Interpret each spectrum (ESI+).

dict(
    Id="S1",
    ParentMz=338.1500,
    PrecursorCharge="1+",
    msms={135.0470: (479, "C8H6FN+•"), 148.0547: (1000, "C9H7FN+"), 149.0595: 518, 151.0661: (506, "C8H8FN2+"), 162.0697: 440, 163.0665: (666, "C9H8FN2+"), 165.0814: (479, "C9H10FN2+"), 174.0578: (403, "C10H7FN2+•"), 177.0819: (405, "C10H10FN2+"), 179.0966: (256, "C10H12FN2+"), 189.0817: (340, "C11H10FN2+"), 190.0876: (285, "C8H13FNO3+"), 191.0969: (877, "C11H12FN2+"), 195.0925: (693, "C10H12FN2O+"), 209.1080: (317, "C11H14FN2O+"), 235.1238: (583, "C13H16FN2O+"), 296.1393: (477, "C14H19FN3O3+"), 338.1489: (330, "C16H21FN3O4+ precursor")}
)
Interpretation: Ion formula C16H21FN3O4+; adduct and structure open. Class: Oxazinanes. RT = 3.8 min

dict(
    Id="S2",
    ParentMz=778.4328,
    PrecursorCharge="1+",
    msms={136.0770: 117, 213.1581: 120, 242.1493: (1000, "C11H20N3O3+"), 243.1363: 226, 272.1237: 111, 295.1637: (230, "C15H23N2O4+"), 342.1981: (130, "C11H28N5O7+"), 355.2340: (409, "C17H31N4O4+"), 371.1927: 227, 385.2076: (204, "C17H29N4O6+"), 406.1942: 183, 439.2508: 119, 456.2817: 171, 484.2725: 673, 485.2775: 160, 647.3430: 265, 648.3348: 147, 778.4337: (242, "C37H60N7O11+ precursor")}
)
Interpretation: Ion C37H60N7O11+, likely [M+H]+ of C37H59N7O11; structure open. RT = 4.2 min

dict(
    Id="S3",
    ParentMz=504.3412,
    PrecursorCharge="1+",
    msms={86.0954: (43, "C5H12N+"), 104.1066: (161, "C5H14NO+"), 146.9835: (67, "C4H4O4P+"), 195.0024: (48, "C3H9NaO6P+"), 201.1600: 35, 264.2664: 31, 292.2755: 32, 339.2868: (150, "C19H40NaO3+"), 340.2909: 50, 361.2663: 40, 365.3024: (87, "C21H42NaO3+"), 441.2408: 35, 445.2672: (1000, "C21H43NaO6P+"), 446.2704: 283, 447.2655: 34, 459.2491: 168, 460.2552: 86, 504.3448: (57, "C24H52NNaO6P+ precursor")}
)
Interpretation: Ion C24H52NNaO6P+, likely [M+Na]+ of C24H52NO6P; structure open. Class: Glycerophospholipids. RT = 6.9 min

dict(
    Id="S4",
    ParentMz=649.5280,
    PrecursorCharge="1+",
    msms={120.0801: (62, "C8H10N+"), 125.0039: 189, 149.1350: 96, 162.1174: 110, 184.0728: 1000, 184.9910: 72, 185.0774: 188, 197.1563: 58, 252.2728: 75, 264.2694: 261, 280.3007: 69, 281.0875: 68, 286.2584: 77, 318.3602: 62, 367.3720: 65, 492.3565: 60, 549.2620: 77, 630.6169: 77}
)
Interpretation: [M+H]+ of SM 30:0;O2, C35H73N2O6P (rule-based lipid annotation). Only the total of carbons and double bonds is known. RT = 9.4 min

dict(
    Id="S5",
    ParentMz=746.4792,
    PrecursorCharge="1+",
    msms={184.0713: 213, 185.1308: 238, 185.1630: 77, 213.1526: 96, 284.1948: (1000, "C12H24N6O2+•"), 285.2005: 161, 298.2161: (131, "C20H28NO+"), 326.2357: 98, 369.2498: 104, 369.2878: 141, 397.2802: (872, "C20H37N4O4+"), 398.2797: (166, "C24H36N3O2+"), 463.2935: (78, "C29H39N2O3+"), 468.3214: (184, "C28H42N3O3+"), 482.3640: (115, "C20H48N7O6+"), 510.3607: (283, "C21H48N7O7+"), 511.3651: 122, 581.3962: (79, "C36H49N6O+")}
)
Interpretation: Ion C38H64N7O8+, likely [M+H]+ of C38H63N7O8; structure open. Class: Polypeptides. RT = 4.8 min

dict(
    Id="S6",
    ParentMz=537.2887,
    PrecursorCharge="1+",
    msms={86.0980: 178, 102.0559: 86, 110.0711: (90, "C5H8N3+"), 120.0812: (358, "C8H10N+"), 136.0760: (1000, "C8H10NO+"), 137.0783: 120, 167.0847: (108, "C13H11+"), 201.1212: 130, 215.1382: (601, "C10H19N2O3+"), 216.1421: 80, 231.1003: (106, "C14H15O3+"), 243.1331: (335, "C11H19N2O4+"), 244.1308: 88, 247.1080: (120, "C13H15N2O3+"), 265.1183: (185, "C13H17N2O4+"), 266.1203: 85, 293.1132: (83, "C14H17N2O5+"), 295.1626: 324}
)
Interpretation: Ion C26H41N4O8+, likely [M+H]+ of C26H40N4O8; structure open. Class: Polypeptides. RT = 3.8 min

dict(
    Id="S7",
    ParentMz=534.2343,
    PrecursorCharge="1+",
    msms={86.0986: 49, 101.0723: 51, 120.0799: (289, "C8H10N+"), 130.0632: 49, 132.0798: (181, "C9H10N+"), 142.0648: (49, "C10H8N+"), 144.0838: 104, 155.0820: (82, "C7H11N2O2+"), 159.0914: (1000, "C10H11N2+"), 160.0914: 124, 170.0594: (70, "C11H8NO+"), 187.0849: (172, "C9H9N5+•"), 187.1406: 48, 209.0950: (52, "C15H13O+"), 215.1159: 66, 335.1364: 169, 336.1483: (74, "C23H18N3+"), 341.1581: 58}
)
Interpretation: Ion C28H32N5O6+, likely [M+H]+ of C28H31N5O6; structure open. RT = 4.5 min.
Possible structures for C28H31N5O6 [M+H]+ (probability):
  CC(NC(=O)C1CCC(=O)N1)C(=O)NC(Cc1c[nH]c2ccccc12)C(=O)NC(Cc1ccccc1)C(=O)O (in silico): 0.17
  not listed: 0.83

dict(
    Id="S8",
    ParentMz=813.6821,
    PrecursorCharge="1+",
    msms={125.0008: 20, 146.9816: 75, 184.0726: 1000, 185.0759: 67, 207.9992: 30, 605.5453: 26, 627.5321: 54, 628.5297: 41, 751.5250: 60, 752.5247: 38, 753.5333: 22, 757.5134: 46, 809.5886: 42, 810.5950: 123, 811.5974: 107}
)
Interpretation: Ion C47H94N2O6P+, likely [M+H]+ of C47H93N2O6P; structure open. Class: Sphingolipids. RT = 11.2 min

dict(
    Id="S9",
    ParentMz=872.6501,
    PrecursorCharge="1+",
    msms={86.0976: 30, 146.9784: 50, 184.0730: 1000, 185.0805: (49, "C9H13O4+"), 671.6423: 30, 811.5577: 28, 813.5787: 68, 815.5728: 27, 817.6013: 69, 869.6100: 21, 870.6248: 40, 872.6525: (96, "C50H92NNaO7P+ precursor")}
)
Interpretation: Ion formula C50H92NNaO7P+; adduct and structure open. Class: Glycerophospholipids. This ion alone may not settle the call. RT = 11.1 min

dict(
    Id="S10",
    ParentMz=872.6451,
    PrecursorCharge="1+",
    msms={153.0886: (49, "C7H14NaO2+"), 184.0730: 1000, 319.1514: 53, 371.2048: 58, 536.3917: 48, 592.2622: 49, 593.2732: 110, 665.5883: 53, 749.5238: 58, 808.5510: 46, 810.5277: 55, 811.5732: 105, 813.5681: 134, 814.5731: (75, "C46H82NNaO7P+"), 815.5872: (121, "C47H85NaO7P+"), 817.6100: (59, "C49H86O7P+"), 870.6352: 104, 872.6549: (375, "C50H92NNaO7P+ precursor")}
)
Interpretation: Ion formula C50H92NNaO7P+; adduct and structure open. Class: Glycerophospholipids. This ion alone may not settle the call. RT = 12.4 min

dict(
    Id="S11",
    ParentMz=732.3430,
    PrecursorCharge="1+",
    msms={136.0741: 73, 184.0724: 1000, 185.0726: (64, "C5H11F2N2O3+"), 337.2678: 82, 339.2872: 337, 340.2858: (146, "C18H35FN5+"), 392.2931: 93, 512.2444: 81, 589.5424: 119, 590.5745: 95, 591.5487: 73, 591.5790: 84, 604.7626: 77, 605.2838: 58, 659.3125: (83, "C36H41F2N6O4+"), 661.3133: 68, 730.4044: 62, 730.7266: 63}
)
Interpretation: Ion C39H45F3N7O4+; neutral C39H44F3N7O4, RDBE 20; structure open. RT = 5.9 min

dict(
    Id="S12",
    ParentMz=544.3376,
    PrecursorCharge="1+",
    msms={79.0542: 28, 86.0963: (65, "C5H12N+"), 104.1067: (95, "C5H14NO+"), 119.0874: 27, 123.0396: 26, 125.0001: (81, "C2H6O4P+"), 135.1171: 27, 184.0741: 1000, 185.0754: 67, 185.9856: 28, 246.1679: 29, 375.2798: 26, 394.4060: 27, 483.2492: 131, 484.2391: 86, 485.2523: 26, 497.1950: 32, 544.3338: (124, "C28H51NO7P+ precursor")}
)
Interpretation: lysophosphatidylcholine; LPC 20:4; C28H50NO7P; [M+H]+. RT = 6.6 min

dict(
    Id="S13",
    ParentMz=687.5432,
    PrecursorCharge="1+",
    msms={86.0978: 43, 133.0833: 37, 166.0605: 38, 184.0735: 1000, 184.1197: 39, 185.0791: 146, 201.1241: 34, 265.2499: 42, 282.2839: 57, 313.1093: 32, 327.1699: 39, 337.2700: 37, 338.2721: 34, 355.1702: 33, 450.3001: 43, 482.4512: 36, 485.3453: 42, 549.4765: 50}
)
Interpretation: sphingomyelin; SM 33:2;O2; C38H75N2O6P; [M+H]+. RT = 10.0 min

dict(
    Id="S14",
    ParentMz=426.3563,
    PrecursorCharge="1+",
    msms={85.0293: 1000, 86.0317: 128, 107.0856: (79, "C8H11+"), 109.1030: 101, 121.0999: (87, "C9H13+"), 135.1165: (74, "C10H15+"), 136.1220: 56, 144.1025: (349, "C7H14NO2+"), 163.0182: 91, 179.1789: (55, "C13H23+"), 213.1841: (50, "C13H25O2+"), 227.1355: 51, 247.2452: 52, 265.2453: 64, 269.1736: (93, "C15H25O4+"), 270.1812: 53, 303.2326: 51, 426.3572: (619, "C25H48NO4+ precursor")}
)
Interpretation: acylcarnitine; CAR 18:1; C25H47NO4; [M+H]+. RT = 7.8 min

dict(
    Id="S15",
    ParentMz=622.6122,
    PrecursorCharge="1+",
    msms={122.0964: (60, "C8H12N+"), 141.0901: (63, "C8H13O2+"), 179.0657: 54, 184.0736: 100, 184.2090: 72, 227.1219: 73, 251.1662: 58, 252.2663: 86, 255.2464: 61, 264.2685: (1000, "C18H34N+"), 265.2672: 127, 282.2738: 105, 283.2814: 132, 315.2297: 66, 335.1839: 61, 341.3590: 59, 489.4416: 57, 569.5379: 80}
)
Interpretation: Ion C40H80NO3+, likely [M+H]+ of C40H79NO3; structure open. Class: Sphingolipids. RT = 10.6 min

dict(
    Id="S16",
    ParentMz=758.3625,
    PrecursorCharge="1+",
    msms={120.0751: 103, 166.0887: 186, 168.0666: 119, 181.0887: 99, 184.0729: 1000, 185.0782: 125, 187.1391: 124, 204.0822: 107, 226.1236: 99, 231.1648: 99, 246.0892: 102, 330.1522: 135, 345.1953: 139, 364.1462: 119, 366.1419: (125, "C21H21FN3S+"), 453.2495: 111, 756.3533: 109, 758.3647: (114, "C41H50F2N7O3S+ precursor")}
)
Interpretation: Formula only (level 4): C41H49F2N7O3S, [M+H]+. RT = 5.3 min

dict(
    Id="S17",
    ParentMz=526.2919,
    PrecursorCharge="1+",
    msms={91.0563: 243, 105.0692: (190, "C8H9+"), 107.0879: 106, 109.0993: 109, 120.9650: 201, 131.0845: (132, "C10H11+"), 145.0981: 113, 159.1183: 144, 164.0074: 218, 199.1467: (117, "C15H19+"), 339.2875: (180, "C21H39O3+"), 341.3053: (162, "C21H41O3+"), 361.2751: (379, "C26H35N+•"), 383.2597: 174, 385.2734: (1000, "C25H37O3+"), 386.2776: 243, 387.2841: 258, 482.2403: (122, "C25H39O7P+•")}
)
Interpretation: Ion formula C27H45NO7P+; adduct and structure open. Class: Glycerophospholipids. RT = 6.5 min

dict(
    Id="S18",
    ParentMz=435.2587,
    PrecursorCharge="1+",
    msms={86.0961: (555, "C5H12N+"), 103.0529: 92, 110.0711: (131, "C5H8N3+"), 120.0804: (702, "C8H10N+"), 121.0828: 79, 129.1014: (281, "C6H13N2O+"), 143.1179: (1000, "C7H15N2O+"), 157.0962: (405, "C7H13N2O2+"), 159.0906: (90, "C10H11N2+"), 166.0863: (292, "C9H12NO2+"), 184.1116: (100, "C13H14N+"), 186.1207: 114, 208.1133: 91, 209.0960: (129, "C15H13O+"), 226.1276: 80, 227.1041: 87, 270.1678: (106, "C12H22N4O3+•"), 279.1694: (192, "C15H23N2O3+")}
)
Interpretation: Ion C22H35N4O5+, likely [M+H]+ of C22H34N4O5; structure open. Class: Polypeptides. RT = 4.1 min

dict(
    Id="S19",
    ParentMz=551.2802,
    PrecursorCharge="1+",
    msms={115.0867: (150, "C5H11N2O+"), 120.0810: (141, "C8H10N+"), 129.1016: (139, "C6H13N2O+"), 143.1185: 138, 166.0853: (244, "C9H12NO2+"), 171.1136: 132, 201.1221: (1000, "C9H17N2O3+"), 215.1384: (164, "C10H19N2O3+"), 229.1170: (689, "C10H17N2O4+"), 229.1525: 142, 306.1448: (842, "C15H20N3O4+"), 323.1705: 307, 331.1680: 200, 369.1771: 430, 370.1773: 150, 386.2015: (331, "C16H28N5O6+"), 401.7058: 166, 467.2544: 235}
)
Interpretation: Ion C25H39N6O8+, likely [M+H]+ of C25H38N6O8; structure open. RT = 3.8 min

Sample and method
Species: Homo sapiens
Instrument: maXis
Preparation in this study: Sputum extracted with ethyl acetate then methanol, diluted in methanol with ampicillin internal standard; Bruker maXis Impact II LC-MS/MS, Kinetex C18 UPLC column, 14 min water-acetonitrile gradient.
Extract: ethyl acetate and methanol
Material: sputum
Method: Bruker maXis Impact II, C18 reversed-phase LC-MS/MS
Clinical group: cystic fibrosis
Project: Longitudinal CF Sputum Samples
